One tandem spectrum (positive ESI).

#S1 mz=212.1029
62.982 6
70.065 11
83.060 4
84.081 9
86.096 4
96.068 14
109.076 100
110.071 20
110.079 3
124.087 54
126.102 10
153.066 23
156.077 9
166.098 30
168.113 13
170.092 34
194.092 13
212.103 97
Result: The precursor loses C2H2O (ketene) to 170.092, CH2O2 (formic acid (or H2O + CO)) to 166.098. Level 3: C9H13N3O3 | [M+H]+ | N-Acetyl-3-methylhistidine or isomer | CC(=O)NC(Cc1cncn1C)C(=O)O. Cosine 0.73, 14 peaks. Elutes at 20 s.

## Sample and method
Species: Rattus
Mass spectrometer: Q Exactive
Preparation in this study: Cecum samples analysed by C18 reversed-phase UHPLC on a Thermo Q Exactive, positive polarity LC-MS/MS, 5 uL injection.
Material: cecum
Method: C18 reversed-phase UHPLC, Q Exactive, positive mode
Data set: SEED - Rat Cecum
